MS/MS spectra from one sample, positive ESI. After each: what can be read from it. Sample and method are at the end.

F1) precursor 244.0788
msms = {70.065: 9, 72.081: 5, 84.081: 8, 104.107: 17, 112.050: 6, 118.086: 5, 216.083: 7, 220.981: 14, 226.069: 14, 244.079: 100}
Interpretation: Ion C8H15NNaO6+, likely [M+Na]+ of C8H15NO6; structure open. Eluted at 0.3 min.
Ranked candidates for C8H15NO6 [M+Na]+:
0.09 N-acetylglucosamine, CC(=O)NC1C(O)OC(CO)C(O)C1O
0.07 N-Acetyl-D-Mannosamine, CC(=O)NC(C=O)C(O)C(O)C(O)CO
0.05 CN(C=O)C1C(O)OC(CO)C(O)C1O
0.79 none of these

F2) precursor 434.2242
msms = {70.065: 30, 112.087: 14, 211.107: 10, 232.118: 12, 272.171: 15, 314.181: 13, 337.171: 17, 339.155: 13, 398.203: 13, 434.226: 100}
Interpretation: Ion C17H32N5O8+, likely [M+H]+ of C17H31N5O8; structure open. Class: Carboxylic acids and derivatives. Eluted at 0.3 min.

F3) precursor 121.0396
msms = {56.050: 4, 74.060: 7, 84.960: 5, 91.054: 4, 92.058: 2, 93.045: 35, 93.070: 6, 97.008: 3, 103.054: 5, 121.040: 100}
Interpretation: Composition C6H5N2O+; not identified further. Eluted at 0.4 min.
Ranked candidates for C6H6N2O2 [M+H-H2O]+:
0.30 Urocanic acid, O=C(O)C=Cc1cnc[nH]1
0.70 none of these

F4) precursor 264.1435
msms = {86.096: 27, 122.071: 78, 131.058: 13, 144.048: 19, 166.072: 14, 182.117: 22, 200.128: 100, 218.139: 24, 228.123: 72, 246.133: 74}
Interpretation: Ion C11H22NO6+, likely [M+H]+ of C11H21NO6; structure open. Eluted at 0.4 min.
Ranked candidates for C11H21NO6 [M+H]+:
0.19 CC(C)CC(NCC(=O)C(O)C(O)CO)C(=O)O
0.06 CC(C)CC(NCC1(O)OCC(O)C1O)C(=O)O (in silico)
0.75 none of these

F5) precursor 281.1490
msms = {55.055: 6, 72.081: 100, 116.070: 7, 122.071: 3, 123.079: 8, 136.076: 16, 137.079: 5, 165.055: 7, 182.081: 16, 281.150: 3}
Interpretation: [M+H]+ of Val-Tyr (C14H20N2O4); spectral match. CC(C)C(N)C(=O)NC(Cc1ccc(O)cc1)C(=O)O. Eluted at 0.6 min.

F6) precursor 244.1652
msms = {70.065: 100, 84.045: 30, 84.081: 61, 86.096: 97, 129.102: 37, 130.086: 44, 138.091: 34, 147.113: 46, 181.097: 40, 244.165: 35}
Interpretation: Ion C11H22N3O3+, likely [M+H]+ of C11H21N3O3; structure open. Class: Carboxylic acids and derivatives. Eluted at 0.7 min.
Ranked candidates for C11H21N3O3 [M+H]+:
0.27 prolyllysine, NCCCCC(NC(=O)C1CCCN1)C(=O)O
0.03 Lysylproline, NCCCCC(N)C(=O)N1CCCC1C(=O)O
0.70 none of these

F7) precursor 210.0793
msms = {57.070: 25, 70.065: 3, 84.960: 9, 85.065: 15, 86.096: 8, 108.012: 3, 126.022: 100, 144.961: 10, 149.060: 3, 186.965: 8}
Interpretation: Ion C7H16NO4S+, likely [M+H]+ of C7H15NO4S; structure open. Class: Fatty Acyls. Eluted at 0.7 min.
Ranked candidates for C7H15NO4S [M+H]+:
0.10 CC(C)CC(=O)NCCS(=O)(=O)O (in silico)
0.07 Tau-C5:0, CCCCC(=O)NCCS(=O)(=O)O (in silico)
0.83 none of these

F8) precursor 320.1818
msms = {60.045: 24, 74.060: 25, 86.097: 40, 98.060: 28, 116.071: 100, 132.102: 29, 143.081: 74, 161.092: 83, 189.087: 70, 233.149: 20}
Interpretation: Ion C13H26N3O6+, likely [M+H]+ of C13H25N3O6; structure open. Class: Carboxylic acids and derivatives. Eluted at 0.7 min.
Ranked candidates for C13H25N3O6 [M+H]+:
0.11 Ser-Thr-Ile, CCC(C)C(NC(=O)C(NC(=O)C(N)CO)C(C)O)C(=O)O
0.10 Ser-Thr-Leu, CC(C)CC(NC(=O)C(NC(=O)C(N)CO)C(C)O)C(=O)O
0.79 none of these

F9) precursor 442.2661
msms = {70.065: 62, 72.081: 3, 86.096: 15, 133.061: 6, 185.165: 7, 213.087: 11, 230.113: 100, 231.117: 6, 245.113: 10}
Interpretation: Ion C20H36N5O6+, likely [M+H]+ of C20H35N5O6; structure open. Eluted at 0.7 min.
Ranked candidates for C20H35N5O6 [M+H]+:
0.07 CC(C)CC(N)C(=O)NC(C(=O)N1CCCC1C(=O)NC(CC(N)=O)C(=O)O)C(C)C (in silico)
0.04 CCC(C)C(N)C(=O)NC(C(=O)N1CCCC1C(=O)NC(CC(N)=O)C(=O)O)C(C)C (in silico)
0.89 none of these

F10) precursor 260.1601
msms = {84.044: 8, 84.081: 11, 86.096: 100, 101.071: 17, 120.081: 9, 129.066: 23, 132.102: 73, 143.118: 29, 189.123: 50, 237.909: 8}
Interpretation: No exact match. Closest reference: Gly-Ile, CCC(C)C(NC(=O)CN)C(=O)O ([M+H]+ 189.1234), shifted by +71.0371 (+C3H5NO). Formula C11H21N3O4, [M+H]+. The formula is firmer than the structure. Eluted at 0.8 min.

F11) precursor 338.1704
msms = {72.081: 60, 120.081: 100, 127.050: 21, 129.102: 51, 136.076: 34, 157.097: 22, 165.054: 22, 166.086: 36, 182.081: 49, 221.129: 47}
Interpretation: Ion C16H24N3O5+, likely [M+H]+ of C16H23N3O5; structure open. Eluted at 1.0 min.
Ranked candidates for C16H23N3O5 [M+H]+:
0.19 Gly-Val-Tyr, CC(C)C(NC(=O)CN)C(=O)NC(Cc1ccc(O)cc1)C(=O)O
0.04 Val-Gly-Tyr, CC(C)C(N)C(=O)NCC(=O)NC(Cc1ccc(O)cc1)C(=O)O
0.77 none of these

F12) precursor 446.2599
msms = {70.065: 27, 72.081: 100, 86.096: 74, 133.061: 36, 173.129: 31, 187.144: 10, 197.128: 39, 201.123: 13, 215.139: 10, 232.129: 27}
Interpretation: Ion C19H36N5O7+, likely [M+H]+ of C19H35N5O7; structure open. Eluted at 1.0 min.
Ranked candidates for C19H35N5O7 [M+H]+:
0.08 CC(C)CC(N)C(=O)NC(C(=O)NC(C(=O)NC(CC(N)=O)C(=O)O)C(C)C)C(C)O (in silico)
0.03 CCC(C)C(N)C(=O)NC(C(=O)NC(C(=O)NC(CC(N)=O)C(=O)O)C(C)C)C(C)O (in silico)
0.89 none of these

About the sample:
Species: Mus musculus
MS platform: Q Exactive
Preparation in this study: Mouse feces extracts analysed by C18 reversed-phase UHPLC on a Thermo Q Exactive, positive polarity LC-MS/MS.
Medium: high-fat diet
Material: feces
Project: SEED - Fpr1
Tags: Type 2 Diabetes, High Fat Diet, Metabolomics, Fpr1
